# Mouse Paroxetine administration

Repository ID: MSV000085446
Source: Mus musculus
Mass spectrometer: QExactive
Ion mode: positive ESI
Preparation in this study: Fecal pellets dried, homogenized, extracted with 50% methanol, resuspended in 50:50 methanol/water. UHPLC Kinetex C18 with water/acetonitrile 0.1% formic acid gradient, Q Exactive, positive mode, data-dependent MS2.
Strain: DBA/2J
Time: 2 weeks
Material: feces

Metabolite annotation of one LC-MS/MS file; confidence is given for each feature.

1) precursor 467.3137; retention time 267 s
**Large, 50-100%** 95.086 [C7H11+]; 159.117 [C12H15+]; 413.306 [C27H41O3+]
**Medium, 10-50%** 81.070 [C6H9+]; 93.070 [C7H9+]; 107.086 [C8H11+]; 109.102 [C8H13+]; 119.086 [C9H11+]; 121.101 [C9H13+]; 133.101 [C10H13+]; 145.101 [C11H13+]; 147.117 [C11H15+]; 161.133 [C12H17+]; 173.132 [C13H17+]; 175.148 [C13H19+]; 185.133 [C14H17+]; 187.148 [C14H19+]; 199.149 [C15H19+]; 201.164 [C15H21+]; 395.296 [C27H39O2+]; 414.309; 467.313 [C30H43O4+ (precursor)]
Which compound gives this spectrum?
Best ion formula, uncertain: C30H43O4+. Estimated probability 0.59.

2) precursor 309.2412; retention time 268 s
**Large, 50-100%** 67.055 [C5H7+]; 71.086 [C5H11+]; 81.070 [C6H9+]; 95.086 [C7H11+]; 99.081 [C6H11O+]; 107.086 [C8H11+]; 125.096 [C8H13O+]; 151.112 [C10H15O+]; 277.216 [C18H29O2+]
**Medium, 10-50%** 69.070 [C5H9+]; 79.054 [C6H7+]; 83.086 [C6H11+]; 93.070 [C7H9+]; 97.101 [C7H13+]; 105.070 [C8H9+]; 109.101 [C8H13+]; 119.086 [C9H11+]; 121.101 [C9H13+]; 133.101 [C10H13+]; 135.117 [C10H15+]; 291.195; 309.241 [C19H33O3+ (precursor)]
What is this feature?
The ion is C19H33O3+. Estimated probability 1.00.

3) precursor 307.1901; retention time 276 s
**Large, 50-100%** 151.076 [C9H11O2+]
**Medium, 10-50%** 152.079; 163.076 [C10H11O2+]; 191.107 [C12H15O2+]
**Small, 0-10%** 59.050; 73.065 [C4H9O+]; 81.070; 95.086 [C7H11+]; 109.101 [C8H13+]; 123.080; 123.117; 126.104; 137.096; 149.096 [C10H13O+]; 150.068; 150.100; 162.068; 189.091; 271.170; 288.170; 289.180 [C18H25O3+]; 307.187 [C18H27O4+ (precursor)]
Best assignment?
Likely formula C18H26O4 ([M+H]+, ion C18H27O4+). Estimated probability 0.96.
Chance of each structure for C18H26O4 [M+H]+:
- 5'-Carboxy-gamma-chromanol, Cc1c(O)cc2c(c1C)OC(C)(CCCC(C)C(=O)O)CC2 48%
- something else 52%

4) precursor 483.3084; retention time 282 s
**Large, 50-100%** 159.117 [C12H15+]; 161.133 [C12H17+]; 185.133 [C14H17+]
**Medium, 10-50%** 81.070 [C6H9+]; 95.086 [C7H11+]; 107.086 [C8H11+]; 109.101 [C8H13+]; 119.086 [C9H11+]; 121.102 [C9H13+]; 133.101 [C10H13+]; 135.117 [C10H15+]; 145.101 [C11H13+]; 147.117 [C11H15+]; 149.096 [C10H13O+]; 171.117 [C13H15+]; 173.133 [C13H17+]; 175.148 [C13H19+]; 183.117; 187.148 [C14H19+]; 189.128; 203.143 [C14H19O+]; 231.139
Best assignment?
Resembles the [M+H]+ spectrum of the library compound (C#CCOC(=O)C1(C)CCC2(C)CCC3(C)C(=C2C1)CC(=O)C1C2(C)CCC(OC(C)=O)C(C)(C)C2CCC13C, m/z 551.3731); the precursor differs by -C5H8. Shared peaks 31, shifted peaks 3. That gives C30H42O5 ([M+H]+). The link is tentative.

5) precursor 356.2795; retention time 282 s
**Large, 50-100%** 81.070 [C6H9+]; 95.086 [C7H11+]; 109.101 [C8H13+]; 121.101 [C9H13+]; 135.117 [C10H15+]; 147.117 [C11H15+]; 149.133 [C11H17+]; 161.133 [C12H17+]; 215.180; 356.280 [C20H38NO4+ (precursor)]
**Medium, 10-50%** 67.055 [C5H7+]; 93.070 [C7H9+]; 105.070 [C8H9+]; 107.086 [C8H11+]; 119.086 [C9H11+]; 133.101 [C10H13+]; 163.148 [C12H19+]; 175.148 [C13H19+]; 201.164; 221.154; 247.169; 261.185 [C17H25O2+]
Identity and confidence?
Best ion formula, uncertain: C20H38NO4+. Estimated probability 0.70.

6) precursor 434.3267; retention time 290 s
**Large, 50-100%** 95.086 [C7H11+]; 119.085 [C9H11+]; 158.093
**Medium, 10-50%** 67.055 [C5H7+]; 69.070 [C5H9+]; 81.070 [C6H9+]; 83.086 [C6H11+]; 89.060; 93.070 [C7H9+]; 107.086 [C8H11+]; 120.089; 121.101 [C9H13+]; 133.101 [C10H13+]; 135.081 [C9H11O+]; 135.117 [C10H15+]; 145.101 [C11H13+]; 147.117 [C11H15+]; 169.026; 353.199; 371.212; 397.312; 434.327 [C26H44NO4+ (precursor)]
Annotation?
The ion is C26H44NO4+. Estimated probability 0.99.

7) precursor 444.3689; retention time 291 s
**Large, 50-100%** 85.029 [C4H5O2+]; 444.371 [C25H50NO5+ (precursor)]
**Medium, 10-50%** 60.081 [C3H10N+]; 81.070 [C6H9+]; 109.102 [C8H13+]; 151.076 [C9H11O2+]; 191.107 [C12H15O2+]
**Small, 0-10%** 83.086 [C6H11+]; 86.032; 93.070 [C7H9+]; 95.086 [C7H11+]; 105.070 [C8H9+]; 107.086 [C8H11+]; 119.086 [C9H11+]; 121.102 [C9H13+]; 123.117 [C9H15+]; 133.102 [C10H13+]; 135.117 [C10H15+]; 145.102 [C11H13+]; 159.118 [C12H15+]; 161.133 [C12H17+]; 425.344
What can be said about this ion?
acylcarnitine; CAR 18:0;O; C25H49NO5; [M+H]+.

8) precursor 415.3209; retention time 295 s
**Large, 50-100%** 119.086 [C9H11+]; 415.322 [C27H43O3+ (precursor)]
**Medium, 10-50%** 81.070 [C6H9+]; 83.086 [C6H11+]; 93.070 [C7H9+]; 95.086 [C7H11+]; 107.086 [C8H11+]; 109.101 [C8H13+]; 121.101 [C9H13+]; 123.117 [C9H15+]; 133.101 [C10H13+]; 135.117 [C10H15+]; 147.117 [C11H15+]; 149.096 [C10H13O+]; 149.133 [C11H17+]; 161.132 [C12H17+]; 163.148 [C12H19+]; 175.148 [C13H19+]; 189.164 [C14H21+]; 201.164 [C15H21+]; 203.180 [C15H23+]; 215.179 [C16H23+]
Which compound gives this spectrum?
The ion is C27H43O3+. Class: Steroids and steroid derivatives. Estimated probability 1.00.

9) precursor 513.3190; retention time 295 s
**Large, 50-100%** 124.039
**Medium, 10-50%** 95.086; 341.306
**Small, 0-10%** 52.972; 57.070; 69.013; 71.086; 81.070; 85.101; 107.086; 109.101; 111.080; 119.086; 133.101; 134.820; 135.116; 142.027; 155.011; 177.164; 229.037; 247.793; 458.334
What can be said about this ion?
Unknown.

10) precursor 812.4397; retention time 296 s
**Large, 50-100%** 95.086 [C7H11+]; 149.133 [C11H17+]; 191.180 [C14H23+]; 201.164 [C15H21+]; 203.180 [C15H23+]; 205.195 [C15H25+]; 439.358 [C30H47O2+]
**Medium, 10-50%** 81.070 [C6H9+]; 109.101 [C8H13+]; 121.101 [C9H13+]; 123.117 [C9H15+]; 135.117 [C10H15+]; 137.132 [C10H17+]; 141.018 [C6H5O4+]; 159.029 [C6H7O5+]; 189.164 [C14H21+]; 206.199; 215.180 [C16H23+]; 217.196 [C16H25+]; 247.170 [C16H23O2+]; 261.185 [C17H25O2+]; 440.360
Annotation?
Likely formula C41H62O15 ([M+NH4]+, ion C41H66NO15+). Class: Prenol lipids. Estimated probability 0.93.
Chance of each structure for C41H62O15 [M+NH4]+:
- Betavulgaroside IV, CC1(C)CCC2(C(=O)O)CCC3(C)C(=CCC4C5(C)CCC(OC6OC(C(=O)O)C(O)C(OC(OCC(=O)O)C(O)C(=O)O)C6O)C(C)(C)C5CCC43C)C2C1 43%
- CC1C(OC2OC(C(=O)O)C(O)C(O)C2OC2OC(C(=O)O)C(O)C(O)C2O)CCC2(C)C1CCC1(C)C2CC=C2C3CC(C)(C(=O)O)CCC3(C)CCC21C 7%
- something else 50%

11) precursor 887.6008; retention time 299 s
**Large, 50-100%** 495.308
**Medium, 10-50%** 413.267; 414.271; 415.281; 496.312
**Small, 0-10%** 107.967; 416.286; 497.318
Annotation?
Not annotated.

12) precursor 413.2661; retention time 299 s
**Large, 50-100%** 413.267 [C24H38NaO4+ (precursor)]
**Medium, 10-50%** 355.264 [C24H35O2+]
**Small, 0-10%** 81.070 [C6H9+]; 95.086 [C7H11+]; 107.085 [C8H11+]; 109.101 [C8H13+]; 119.086 [C9H11+]; 121.101 [C9H13+]; 133.101 [C10H13+]; 135.117 [C10H15+]; 145.101 [C11H13+]; 147.117 [C11H15+]; 159.117 [C12H15+]; 161.133 [C12H17+]; 173.132 [C13H17+]; 187.149 [C14H19+]; 201.164 [C15H21+]; 205.159 [C14H21O+]; 213.164 [C16H21+]; 319.242; 337.253 [C24H33O+]; 373.274
Identity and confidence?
The ion is C24H38NaO4+. Class: Steroids and steroid derivatives. Estimated probability 1.00.
